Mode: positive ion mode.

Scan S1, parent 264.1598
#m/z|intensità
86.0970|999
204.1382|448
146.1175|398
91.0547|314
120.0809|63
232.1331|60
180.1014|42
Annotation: Likely formula C15H21NO3 ([M+H]+, ion C15H22NO3+). Confidence 0.99. Eluted at 6.0 min.
Peak assignments: 86.0970: C5H12N+; 91.0547: C7H7+; 120.0809: C8H10N+; 146.1175: C7H16NO2+; 180.1014: C10H14NO2+ loss of C5H8O; 204.1382: C13H18NO+ loss of C2H4O2; 232.1331: C14H18NO2+ loss of CH4O

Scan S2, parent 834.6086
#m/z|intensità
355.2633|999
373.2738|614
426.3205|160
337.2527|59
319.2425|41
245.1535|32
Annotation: Ion formula C48H84NO10+; adduct and structure open. Confidence 0.95. Eluted at 6.0 min.
Peak assignments: 319.2425: C24H31+; 337.2527: C24H33O+; 355.2633: C24H35O2+; 373.2738: C24H37O3+; 426.3205: C24H44NO5+

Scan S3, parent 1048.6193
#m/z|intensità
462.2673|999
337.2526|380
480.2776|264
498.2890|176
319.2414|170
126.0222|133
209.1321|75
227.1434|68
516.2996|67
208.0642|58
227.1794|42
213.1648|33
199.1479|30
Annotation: Ion formula C52H94N3O14S2+; adduct and structure open. Another ion of the same compound would help confirm this. Confidence 0.97. Eluted at 6.0 min.
Peak assignments: 126.0222: C2H8NO3S+; 208.0642: C7H14NO4S+; 227.1434: C16H19O+; 227.1794: C17H23+

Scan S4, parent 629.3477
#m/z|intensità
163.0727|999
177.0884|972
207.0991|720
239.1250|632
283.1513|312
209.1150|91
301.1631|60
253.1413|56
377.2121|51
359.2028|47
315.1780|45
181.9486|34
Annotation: Unknown. Eluted at 6.0 min.

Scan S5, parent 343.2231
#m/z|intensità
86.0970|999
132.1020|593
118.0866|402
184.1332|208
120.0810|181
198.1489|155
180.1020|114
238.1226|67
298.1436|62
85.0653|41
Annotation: Likely formula C17H30N2O5 ([M+H]+, ion C17H31N2O5+). Likely class: Carboxylic acids and derivatives. Confidence 0.98. Eluted at 6.0 min.
Candidates for C17H30N2O5 [M+H]+, with the chance of each: CC(C)CC(=O)C(=O)NC(CC(C)C)C(=O)NC(C(=O)O)C(C)C (in silico) (7%); CCC(C)C(=O)C(=O)NC(CC(C)C)C(=O)NC(C(=O)O)C(C)C (in silico) (3%); not listed (90%)
Peak assignments: 85.0653: C5H9O+; 86.0970: C5H12N+; 118.0866: C5H12NO2+; 120.0810: C8H10N+; 132.1020: C6H14NO2+; 180.1020: C10H14NO2+; 184.1332: C10H18NO2+; 198.1489: C11H20NO2+

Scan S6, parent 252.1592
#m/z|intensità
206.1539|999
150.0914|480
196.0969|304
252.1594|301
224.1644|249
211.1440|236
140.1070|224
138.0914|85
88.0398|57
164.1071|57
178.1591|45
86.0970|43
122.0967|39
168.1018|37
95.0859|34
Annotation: Ion formula C14H22NO3+; adduct and structure open. Confidence 0.99. Eluted at 6.0 min.
Peak assignments: 86.0970: C5H12N+; 88.0398: C3H6NO2+; 138.0914: C8H12NO+; 140.1070: C8H14NO+; 150.0914: C9H12NO+; 164.1071: C10H14NO+ loss of C4H8O2; 178.1591: C12H20N+ loss of C2H2O3; 196.0969: C10H14NO3+ loss of C4H8; 206.1539: C13H20NO+ loss of CH2O2; 224.1644: C13H22NO2+ loss of CO; 252.1594: C14H22NO3+ (precursor)

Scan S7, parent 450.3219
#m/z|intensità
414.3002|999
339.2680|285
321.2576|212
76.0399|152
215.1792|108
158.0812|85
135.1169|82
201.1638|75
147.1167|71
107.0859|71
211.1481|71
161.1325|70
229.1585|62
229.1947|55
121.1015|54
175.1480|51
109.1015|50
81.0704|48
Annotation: [M+H]+ of C26H43NO5: Glycoursodeoxycholic acid, CC(CCC(=O)NCC(=O)O)C1CCC2C3C(O)CC4CC(O)CCC4(C)C3CCC12C, or an isomer much like it. Confidence 0.98. Eluted at 6.1 min.
Candidates for C26H43NO5 [M+H]+, with the chance of each: glycodeoxycholic acid, CC(CCC(=O)NCC(=O)O)C1CCC2C3CCC4CC(O)CCC4(C)C3CC(O)C12C (30%); Glycoursodeoxycholic acid, CC(CCC(=O)NCC(=O)O)C1CCC2C3C(O)CC4CC(O)CCC4(C)C3CCC12C (11%); not listed (59%)
Peak assignments: 76.0399: C2H6NO2+; 81.0704: C6H9+; 107.0859: C8H11+; 109.1015: C8H13+; 121.1015: C9H13+; 135.1169: C10H15+; 147.1167: C11H15+; 158.0812: C7H12NO3+; 161.1325: C12H17+; 175.1480: C13H19+; 201.1638: C15H21+; 211.1481: C16H19+; 215.1792: C16H23+; 229.1585: C16H21O+; 229.1947: C17H25+; 321.2576: C24H33+; 339.2680: C24H35O+; 414.3002: C26H40NO3+ loss of 2 H2O

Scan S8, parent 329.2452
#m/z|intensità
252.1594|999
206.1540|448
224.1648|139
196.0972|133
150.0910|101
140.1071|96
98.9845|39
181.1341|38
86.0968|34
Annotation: No annotation. Eluted at 6.1 min.

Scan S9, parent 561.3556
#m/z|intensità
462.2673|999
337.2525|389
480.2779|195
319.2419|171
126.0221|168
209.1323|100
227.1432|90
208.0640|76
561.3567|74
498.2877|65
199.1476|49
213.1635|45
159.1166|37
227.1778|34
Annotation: Likely formula C28H49NO7S ([M+NH4]+, ion C28H53N2O7S+). Confidence 0.73. Eluted at 6.1 min.
Peak assignments: 126.0221: C2H8NO3S+; 199.1476: C15H19+; 208.0640: C7H14NO4S+; 213.1635: C16H21+; 227.1432: C16H19O+; 319.2419: C16H35N2O2S+; 337.2525: C16H37N2O3S+; 462.2673: C26H40NO4S+ loss of C2H13NO3; 480.2779: C26H42NO5S+ loss of C2H11NO2; 498.2877: C26H44NO6S+ loss of C2H9NO; 561.3567: C28H53N2O7S+ (precursor)

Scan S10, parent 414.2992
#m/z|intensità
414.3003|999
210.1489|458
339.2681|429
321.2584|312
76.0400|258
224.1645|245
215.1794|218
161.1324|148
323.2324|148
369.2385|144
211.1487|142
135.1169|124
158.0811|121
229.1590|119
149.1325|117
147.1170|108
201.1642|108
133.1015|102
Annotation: Tentative composition C26H40NO3+. Likely class: Steroids and steroid derivatives. Confidence 0.83. May be an in-source fragment of S7. Eluted at 6.1 min.
Peak assignments: 76.0400: C2H6NO2+; 133.1015: C10H13+; 135.1169: C10H15+; 147.1170: C11H15+; 149.1325: C11H17+; 158.0811: C7H12NO3+; 161.1324: C12H17+; 201.1642: C15H21+; 210.1489: C12H20NO2+; 211.1487: C16H19+; 215.1794: C16H23+; 224.1645: C13H22NO2+; 229.1590: C16H21O+; 321.2584: C24H33+ loss of C2H7NO3; 339.2681: C24H35O+ loss of C2H5NO2; 414.3003: C26H40NO3+ (precursor)

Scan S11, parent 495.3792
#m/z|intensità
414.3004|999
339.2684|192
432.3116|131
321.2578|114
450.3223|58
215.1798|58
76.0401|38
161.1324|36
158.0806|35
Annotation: Likely formula C28H47NO5 ([M+NH4]+, ion C28H51N2O5+). Confidence 0.72. Eluted at 6.1 min.
Candidates for C28H47NO5 [M+NH4]+, with the chance of each: CCOC(=O)CNC(=O)CCC(C)C1CCC2C3CCC4CC(O)CCC4(C)C3CC(O)C12C (6%); CCOC(=O)CNC(=O)CCC(C)C1CCC2C3C(O)CC4CC(O)CCC4(C)C3CCC12C (6%); CCOC1CCC2(C)C(C1)CC(O)C1C2CCC2(C)C(C(C)CCC(=O)NCC(=O)O)CCC12 (in silico) (3%); not listed (85%)
Peak assignments: 215.1798: C16H23+; 414.3004: C26H40NO3+ loss of C2H11NO2; 432.3116: C26H42NO4+ loss of C2H9NO; 450.3223: C26H44NO5+ loss of C2H7N

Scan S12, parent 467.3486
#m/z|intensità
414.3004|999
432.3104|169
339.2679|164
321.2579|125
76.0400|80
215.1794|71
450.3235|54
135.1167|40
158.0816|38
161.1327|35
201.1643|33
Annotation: C26H43NO5, [M+NH4]+: Glycoursodeoxycholic acid or an isomer (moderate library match). CC(CCC(=O)NCC(=O)O)C1CCC2C3C(O)CC4CC(O)CCC4(C)C3CCC12C. Eluted at 6.1 min.
Peak assignments: 76.0400: C2H6NO2+; 158.0816: C7H12NO3+; 161.1327: C12H17+; 201.1643: C15H21+; 215.1794: C16H23+; 321.2579: C24H33+; 339.2679: C24H35O+; 414.3004: C26H40NO3+ loss of 2 H2O + NH3; 432.3104: C26H42NO4+ loss of H2O + NH3; 450.3235: C26H44NO5+ loss of NH3

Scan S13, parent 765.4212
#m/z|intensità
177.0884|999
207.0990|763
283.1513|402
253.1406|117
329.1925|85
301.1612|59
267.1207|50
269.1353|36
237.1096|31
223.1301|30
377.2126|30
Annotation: No annotation. Eluted at 6.2 min.

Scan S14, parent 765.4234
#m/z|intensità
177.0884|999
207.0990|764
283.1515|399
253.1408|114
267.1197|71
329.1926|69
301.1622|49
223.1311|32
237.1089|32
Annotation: Unknown. Eluted at 6.2 min.

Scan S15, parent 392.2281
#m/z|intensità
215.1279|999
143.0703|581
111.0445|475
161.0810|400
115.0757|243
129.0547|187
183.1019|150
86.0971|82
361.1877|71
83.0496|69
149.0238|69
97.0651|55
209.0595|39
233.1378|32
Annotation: Ion formula C18H34NO8+; adduct and structure open. Confidence 1.00. Eluted at 6.2 min.
Peak assignments: 83.0496: C5H7O+; 97.0651: C6H9O+; 111.0445: C6H7O2+; 115.0757: C6H11O2+; 129.0547: C6H9O3+; 143.0703: C7H11O3+; 149.0238: C8H5O3+; 161.0810: C7H13O4+; 183.1019: C10H15O3+; 215.1279: C11H19O4+; 361.1877: C17H29O8+ loss of CH5N

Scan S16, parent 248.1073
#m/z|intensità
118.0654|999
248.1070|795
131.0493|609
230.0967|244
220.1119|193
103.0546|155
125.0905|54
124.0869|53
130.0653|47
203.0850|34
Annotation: Likely formula C17H13NO ([M+H]+, ion C17H14NO+). Confidence 0.94. Eluted at 6.3 min.
Candidates for C17H13NO [M+H]+, with the chance of each: 2-(1H-indol-3-yl)-2,3-dihydroinden-1-one, O=C1c2ccccc2CC1c1c[nH]c2ccccc12 (7%); C#Cc1ccccc1NC(=O)C=Cc1ccccc1 (in silico) (3%); not listed (90%)
Peak assignments: 103.0546: C8H7+; 118.0654: C8H8N+; 130.0653: C9H8N+; 131.0493: C9H7O+; 220.1119: C16H14N+ loss of CO; 230.0967: C17H12N+ loss of H2O; 248.1070: C17H14NO+ (precursor)

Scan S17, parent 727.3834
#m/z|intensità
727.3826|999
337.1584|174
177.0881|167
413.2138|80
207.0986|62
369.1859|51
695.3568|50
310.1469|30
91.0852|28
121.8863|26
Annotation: No confident match or formula. Eluted at 6.3 min.

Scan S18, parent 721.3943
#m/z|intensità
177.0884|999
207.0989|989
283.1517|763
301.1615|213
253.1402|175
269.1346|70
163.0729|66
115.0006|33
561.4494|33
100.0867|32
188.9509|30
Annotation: No confident match or formula. Eluted at 6.3 min.

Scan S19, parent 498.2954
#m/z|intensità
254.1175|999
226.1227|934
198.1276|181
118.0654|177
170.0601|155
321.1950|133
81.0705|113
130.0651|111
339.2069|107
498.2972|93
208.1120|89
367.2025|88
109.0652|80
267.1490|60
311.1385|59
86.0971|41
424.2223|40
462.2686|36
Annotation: Ion formula C28H40N3O5+; adduct and structure open. Likely class: Carboxylic acids and derivatives. Confidence 0.99. Eluted at 6.3 min.
Peak assignments: 81.0705: C6H9+; 86.0971: C5H12N+; 109.0652: C7H9O+; 118.0654: C8H8N+; 130.0651: C9H8N+; 170.0601: C11H8NO+; 198.1276: C14H16N+; 208.1120: C15H14N+; 226.1227: C15H16NO+; 254.1175: C16H16NO2+; 267.1490: C17H19N2O+; 311.1385: C18H19N2O3+; 321.1950: C21H25N2O+; 339.2069: C21H27N2O2+; 367.2025: C22H27N2O3+; 424.2223: C24H30N3O4+ loss of C4H10O; 498.2972: C28H40N3O5+ (precursor)

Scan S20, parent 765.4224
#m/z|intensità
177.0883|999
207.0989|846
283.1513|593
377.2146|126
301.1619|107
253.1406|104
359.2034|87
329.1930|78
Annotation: Unknown. Eluted at 6.4 min.

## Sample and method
Organism or sample type: Alteromonas
Acquired on: Q Exactive
Run details: genotype: wild type; extract: PPL SPE, acidified to pH 2; medium: iron-free medium; method: native ESI with post-column iron addition
Data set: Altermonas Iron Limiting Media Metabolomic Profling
Tags: Altermonas, Petrobactin, Siderophores, Metabolomics
